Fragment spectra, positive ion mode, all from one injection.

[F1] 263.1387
strong (>30%): 245.129 [C14H17N2O2+ (H2O lost)] 263.140 [precursor]
medium (5-30%): 116.071 [C5H10NO2+] 120.081 [C8H10N+] 217.136 231.112 [C13H15N2O2+ (CH4O lost)] 245.092
weak (<5%): 81.070 83.050 91.055 95.050 104.053 105.070 107.086 111.045 113.060 120.967 125.096 [C8H13O+] 160.076 160.100 175.087 175.111 [C12H15O+ (C2H4N2O2 lost)] 189.104 199.112 201.139 [C13H17N2+ (CH2O3 lost)] 203.084 203.121 217.097 [C12H13N2O2+ (C2H6O lost)] 218.117 [C13H16NO2+ (CH3NO lost)] 219.077 219.115 219.149 [C13H19N2O+ (CO2 lost)] 231.078 235.108 246.113 [C14H16NO3+ (NH3 lost)]
ID: C14H19N2O3+; most likely C14H18N2O3 as [M+H]+. No structure assigned. (p = 0.82). Retention 3.2 min.

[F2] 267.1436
strong (>30%): 117.055 [C5H9O3+]
medium (5-30%): 89.060 [C4H9O2+] 103.039 [C4H7O3+] 103.076 [C5H11O2+] 133.086
weak (<5%): 87.045
ID: C11H23O7+; most likely C11H22O7 as [M+H]+. No structure assigned. Class: Carboxylic acids and derivatives. (p = 1.00). Retention 3.3 min.
Chance of each structure for C11H22O7 [M+H]+: COC(=O)COCCOCCOCCOCCO, p=37% | other, p=63%

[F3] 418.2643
strong (>30%): 89.060 [C4H9O2+] 133.086 145.086 [C7H13O3+] 401.238 [C17H37O10+ (NH3 lost)]
medium (5-30%): 87.045 [C4H7O2+] 101.060 [C5H9O2+] 151.097 [C6H15O4+] 177.112 [C8H17O4+] 189.112 [C9H17O4+] 195.123 [C8H19O5+] 207.123 [C9H19O5+] 251.148 360.163
weak (<5%): 163.097 [C7H15O4+] 313.186 [C13H29O8+]
ID: C17H40NO10+; most likely C17H36O10 as [M+NH4]+. No structure assigned. Class: Glycerolipids. (p = 1.00). Retention 3.3 min.
Chance of each structure for C17H36O10 [M+NH4]+: OCCOCCOCCOCCOCCOCC(O)COCCOCCO (in silico), p=8% | OCCOCCOCCOCCOCC(O)COCCOCCOCCO (in silico), p=7% | other, p=85%

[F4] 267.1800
strong (>30%): 89.060 [C4H9O2+] 103.039 [C4H7O3+] 103.076 [C5H11O2+] 117.055 [C5H9O3+]
medium (5-30%): 87.045 [C4H7O2+] 133.086 147.102 [C7H15O3+] 195.123 [C8H19O5+ (C4H8O lost)] 249.125
weak (<5%): 121.086 131.070 [C6H11O3+]
ID: C12H27O6+; most likely C12H26O6 as [M+H]+. No structure assigned. (p = 0.83). Retention 3.3 min.
Chance of each structure for C12H26O6 [M+H]+: 1-[2,3-bis(2-hydroxypropoxy)propoxy]propan-2-ol, CC(O)COCC(COCC(C)O)OCC(C)O, p=7% | 3-[2,3-bis(3-hydroxypropoxy)propoxy]propan-1-ol, OCCCOCC(COCCCO)OCCCO, p=7% | other, p=86%

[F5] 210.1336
strong (>30%): 117.055 [C5H9O3+ (C3H11NO2 lost)]
medium (5-30%): 103.076 [C5H11O2+] 117.091 [C6H13O2+ (C2H7NO3 lost)] 193.107 [C8H17O5+ (NH3 lost)] 193.143
weak (<5%): 133.086 182.095 192.101
ID: Ion formula C8H20NO5+; adduct and structure open. (p = 0.99). Retention 3.3 min.

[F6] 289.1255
strong (>30%): 151.073 [C7H12NaO2+] 165.088 [C8H14NaO2+] 195.099 [C9H16NaO3+ (C2H6O4 lost)] 289.125 [precursor]
medium (5-30%): 163.073 231.120 [C9H20NaO5+ (C2H2O2 lost)]
weak (<5%): 225.109 [C10H18NaO4+ (CH2O2 + H2O lost)] 227.125 [C10H20NaO4+ (CH2O3 lost)]
ID: C11H22NaO7+; most likely C11H22O7 as [M+Na]+. No structure assigned. Another ion of the same compound would help confirm this. (p = 0.92). Retention 3.4 min.

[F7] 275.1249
strong (>30%): 151.073 [C7H12NaO2+] 163.073 [C8H12NaO2+]
medium (5-30%): 165.088 [C8H14NaO2+] 177.088 [C9H14NaO2+ (C5H6O2 lost)] 181.083 [C8H14NaO3+ (C6H6O lost)] 195.099 [C9H16NaO3+ (C5H4O lost)] 225.109 [C10H18NaO4+ (C4H2 lost)] 239.125 275.126 [precursor]
weak (<5%): 213.110
ID: Ion formula C14H20NaO4+; adduct and structure open. Another ion of the same compound would help confirm this. (p = 0.92). Retention 3.4 min.

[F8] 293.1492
strong (>30%): 275.139 [C15H19N2O3+ (H2O lost)] 293.150 [precursor]
medium (5-30%): 247.146 261.123 [C14H17N2O3+ (CH4O lost)]
weak (<5%): 85.029 [C4H5O2+] 99.045 [C5H7O2+] 109.065 119.086 120.081 121.065 124.076 [C7H10NO+] 127.039 130.087 [C6H12NO2+] 136.075 [C8H10NO+] 145.101 146.060 [C9H8NO+] 159.116 161.132 173.095 177.103 178.110 187.111 [C13H15O+] 190.086 215.118 [C13H15N2O+ (C2H6O3 lost)] 219.115 229.136 231.115 233.092 233.131 243.113 [C14H15N2O2+ (CH6O2 lost)] 248.127 [C14H18NO3+ (CH3NO lost)] 249.160 [C14H21N2O2+ (CO2 lost)] 257.127 261.087 275.103 276.125
ID: Ion formula C15H21N2O4+; adduct and structure open. (p = 1.00). Retention 3.5 min.

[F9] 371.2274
strong (>30%): 89.060 [C4H9O2+] 133.086
medium (5-30%): 177.112 [C8H17O4+] 371.224 [precursor]
weak (<5%): 87.045
ID: Octaethylene glycol, OCCOCCOCCOCCOCCOCCOCCOCCO; C16H34O9, [M+H]+. No standard was run. Class: Organooxygen compounds. (p = 0.92). Retention 3.5 min.
Chance of each structure for C16H34O9 [M+H]+: Octaethylene glycol, OCCOCCOCCOCCOCCOCCOCCOCCO, p=92% | other, p=8%

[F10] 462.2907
strong (>30%): 89.060 [C4H9O2+] 133.086
medium (5-30%): 87.045 [C4H7O2+] 101.060 [C5H9O2+] 145.086 [C7H13O3+] 177.112 [C8H17O4+] 189.112 [C9H17O4+] 195.123 [C8H19O5+] 404.189 445.264 [C19H41O11+ (NH3 lost)]
weak (<5%): 151.097 207.123 [C9H19O5+] 251.148 [C11H23O6+] 357.212
ID: C19H44NO11+; most likely C19H40O11 as [M+NH4]+. No structure assigned. (p = 0.99). Retention 3.5 min.

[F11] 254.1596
strong (>30%): 103.039 [C4H7O3+] 103.076 [C5H11O2+] 117.091 [C6H13O2+] 147.102 [C7H15O3+]
medium (5-30%): 87.045 [C4H7O2+] 89.060 [C4H9O2+] 117.055 [C5H9O3+] 131.070 [C6H11O3+] 135.102 [C6H15O3+] 145.050 147.065 163.097 [C7H15O4+ (C3H9NO2 lost)] 165.112 [C7H17O4+ (C3H7NO2 lost)] 179.128 [C8H19O4+ (C2H5NO2 lost)] 209.129 236.127 237.133 [C10H21O6+ (NH3 lost)]
weak (<5%): 154.086 [C8H12NO2+] 236.092 236.163
ID: Ion formula C10H24NO6+; adduct and structure open. (p = 0.99). Retention 3.6 min.

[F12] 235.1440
strong (>30%): 203.118 [C12H15N2O+ (CH4O lost)] 235.145 [precursor]
medium (5-30%): 143.034 175.123 [C11H15N2+ (C2H4O2 lost)] 217.136
weak (<5%): 115.039 146.084 188.094
ID: C13H19N2O2+; most likely C13H18N2O2 as [M+H]+. No structure assigned. (p = 0.71). Retention 3.6 min.

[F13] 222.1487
strong (>30%): 222.149 [precursor]
medium (5-30%): 91.055 [C7H7+] 108.081 [C7H10N+] 150.091 [C9H12NO+ (C4H8O lost)] 190.123 [C12H16NO+ (CH4O lost)] 204.101 204.138 [C13H18NO+ (H2O lost)]
weak (<5%): 79.055 [C6H7+] 94.066 [C6H8N+] 99.045 [C5H7O2+] 101.060 [C5H9O2+] 105.070 [C8H9+] 106.066 [C7H8N+] 107.086 [C8H11+] 120.081 [C8H10N+] 122.097 [C8H12N+] 133.065 [C9H9O+ (C4H11NO lost)] 134.096 [C9H12N+ (C4H8O2 lost)] 138.055 [C7H8NO2+ (C6H12 lost)] 148.075 [C9H10NO+ (C4H10O lost)] 148.112 [C10H14N+ (C3H6O2 lost)] 152.070 [C8H10NO2+ (C5H10 lost)] 162.055 162.091 [C10H12NO+ (C3H8O lost)] 162.127 [C11H16N+ (C2H4O2 lost)] 166.086 [C9H12NO2+ (C4H8 lost)] 176.070 176.106 [C11H14NO+ (C2H6O lost)] 176.143 [C12H18N+ (CH2O2 lost)] 179.106 [C11H15O2+ (C2H5N lost)] 180.065 190.086 194.116 194.154 [C12H20NO+ (CO lost)] 204.065 205.121
ID: Ion formula C13H20NO2+; adduct and structure open. (p = 1.00). Retention 3.6 min.

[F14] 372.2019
strong (>30%): 89.060 [C4H9O2+] 99.045 [C5H7O2+] 117.055 [C5H9O3+] 156.102 [C8H14NO2+] 372.202 [precursor]
medium (5-30%): 87.045 [C4H7O2+] 101.060 [C5H9O2+] 103.039 [C4H7O3+] 107.086 [C8H11+] 120.081 [C8H10N+] 125.060 [C7H9O2+] 133.086 135.080 [C9H11O+] 137.096 [C9H13O+] 138.091 [C8H12NO+] 153.091 [C9H13O2+] 161.081 [C7H13O4+] 174.113 [C8H16NO3+] 181.085 [C10H13O3+] 199.097 [C10H15O4+] 291.123 [C16H19O5+ (C2H11NO2 lost)] 310.201 [C17H28NO4+ (CH2O3 lost)] 319.118 319.155 [C18H23O5+ (2 H2O + NH3 lost)] 326.198 337.129 355.139
weak (<5%): 90.064 103.076 [C5H11O2+] 108.081 [C7H10N+] 134.089 177.113 309.134 337.091 337.165 [C18H25O6+ (H2O + NH3 lost)] 355.196
ID: Ion formula C18H30NO7+; adduct and structure open. (p = 0.99). Retention 3.6 min.

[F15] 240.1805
strong (>30%): 103.076 [C5H11O2+]
medium (5-30%): 89.060 [C4H9O2+] 147.102 [C7H15O3+ (C3H11NO2 lost)] 223.154 [C10H23O5+ (NH3 lost)]
weak (<5%): 133.086 222.112
ID: Tetraglyme, COCCOCCOCCOCCOC; C10H22O5, [M+NH4]+. No standard was run. Class: Organooxygen compounds. (p = 0.97). Retention 3.6 min.
Chance of each structure for C10H22O5 [M+NH4]+: Tetraglyme, COCCOCCOCCOCCOC, p=97% | other, p=3%

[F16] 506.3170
strong (>30%): 89.060 [C4H9O2+] 133.086
medium (5-30%): 87.045 [C4H7O2+] 101.060 [C5H9O2+] 145.086 [C7H13O3+] 177.112 [C8H17O4+] 189.112 [C9H17O4+] 489.290 [C21H45O12+ (NH3 lost)]
weak (<5%): 195.123 [C8H19O5+] 215.128 239.148 251.149
ID: C21H48NO12+; most likely C21H44O12 as [M+NH4]+. No structure assigned. (p = 0.99). Retention 3.8 min.
Chance of each structure for C21H44O12 [M+NH4]+: OCCOCCOCCOCCOCCOCC(O)COCCOCCOCCOCCO (in silico), p=6% | OCCOCCOCCOCCOCCOCCOCC(O)COCCOCCOCCO (in silico), p=6% | other, p=88%

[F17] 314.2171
strong (>30%): 89.060 [C4H9O2+] 103.076 [C5H11O2+] 133.086 147.102 [C7H15O3+] 297.191 [C13H29O7+ (NH3 lost)]
medium (5-30%): 177.112 233.117 261.112 279.123 297.133
weak (<5%): 91.055 191.107 215.106 219.101 251.128 253.166 297.096
ID: C13H32NO7+; most likely C13H28O7 as [M+NH4]+. No structure assigned. (p = 0.98). Retention 3.8 min.
Chance of each structure for C13H28O7 [M+NH4]+: hexaethylene glycol monomethyl ether, COCCOCCOCCOCCOCCOCCO, p=46% | other, p=54%

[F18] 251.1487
strong (>30%): 117.055 [C5H9O3+]
medium (5-30%): 179.092 [C7H15O5+ (C4H8O lost)] 219.113
weak (<5%): 87.045
ID: C11H23O6+; most likely C11H22O6 as [M+H]+. No structure assigned. (p = 0.91). Retention 3.9 min.

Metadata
Source given for the study: environmental samples
Acquired on: Q Exactive
Study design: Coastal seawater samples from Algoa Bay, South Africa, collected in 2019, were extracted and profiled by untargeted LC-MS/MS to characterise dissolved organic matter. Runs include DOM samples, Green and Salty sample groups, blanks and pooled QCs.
Preparation in this study: Seawater solid-phase extraction on PPL cartridges, analysed by untargeted LC-MS/MS on a Q Exactive.
Extract: PPL solid-phase extraction
Material: coastal sea water DOM
Dataset: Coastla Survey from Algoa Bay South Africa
